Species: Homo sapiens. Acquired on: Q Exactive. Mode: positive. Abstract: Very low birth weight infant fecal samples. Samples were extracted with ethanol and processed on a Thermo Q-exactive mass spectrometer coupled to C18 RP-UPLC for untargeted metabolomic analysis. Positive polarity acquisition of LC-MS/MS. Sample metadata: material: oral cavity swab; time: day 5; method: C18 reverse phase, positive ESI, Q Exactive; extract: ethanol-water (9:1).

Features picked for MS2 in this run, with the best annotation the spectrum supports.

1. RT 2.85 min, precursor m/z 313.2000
Major [above 50% of base peak]	125.0960 [C8H13O+], 209.1171 [C12H17O3+], 59.0496 [C3H7O+], 107.0855 [C8H11+], 99.0441 [C5H7O2+]
Moderate [10-50%]	95.0856 [C7H11+], 125.0596 [C7H9O2+], 123.0803 [C8H11O+], 69.0338 [C4H5O+], 165.0910 [C10H13O2+]
Identity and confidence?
Ion formula probably C17H29O5+. Estimated probability 0.74.

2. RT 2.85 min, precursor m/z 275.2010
Major [above 50% of base peak]	275.2000 [C18H27O2+ (precursor)]
Moderate [10-50%]	133.1010 [C10H13+], 69.0702 [C5H9+], 115.0754 [C6H11O2+], 189.1121, 99.0440 [C5H7O2+], 119.0855 [C9H11+], 105.0699 [C8H9+], 81.0701 [C6H9+], 125.0961 [C8H13O+]
What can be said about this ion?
Composition C18H27O2+; not identified further. Estimated probability 1.00.

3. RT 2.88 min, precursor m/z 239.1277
Major [above 50% of base peak]	105.0335 [C7H5O+], 163.0753 [C10H11O2+ loss of C3H8O2]
Moderate [10-50%]	164.0787
Minor [below 10%]	106.0367, 59.0496
Annotation?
C13H19O4+; most likely C13H18O4 as [M+H]+. No structure assigned. Likely class: Benzene and substituted derivatives. Estimated probability 0.96.

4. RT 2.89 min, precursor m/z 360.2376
Major [above 50% of base peak]	163.0754 [C10H11O2+], 125.0960 [C8H13O+]
Moderate [10-50%]	95.0856 [C7H11+], 105.0335 [C7H5O+], 107.0854 [C8H11+], 123.0803 [C8H11O+], 81.0700 [C6H9+], 307.1896 [C18H27O4+ loss of 2 H2O + NH3], 99.0441 [C5H7O2+], 109.1012 [C8H13+]
Best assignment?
C18H34NO6+; most likely C18H30O6 as [M+NH4]+. No structure assigned. Estimated probability 0.94.

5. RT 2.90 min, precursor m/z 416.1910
Major [above 50% of base peak]	149.0597 [C9H9O2+]
Moderate [10-50%]	89.0597 [C4H9O2+], 193.0858 [C11H13O3+]
Minor [below 10%]	150.0631, 105.0335 [C7H5O+], 233.1018 [C10H17O6+], 99.0440 [C5H7O2+], 189.0757 [C8H13O5+], 145.0495 [C6H9O4+], 293.1011
Best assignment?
C19H30NO9+; most likely C19H26O9 as [M+NH4]+. No structure assigned. Likely class: Benzene and substituted derivatives. Estimated probability 0.99.
Candidates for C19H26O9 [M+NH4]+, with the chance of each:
O=C(CCC(=O)OCCOCCOC(=O)c1ccccc1)OCCOCCO (in silico) (21%)
other (79%)
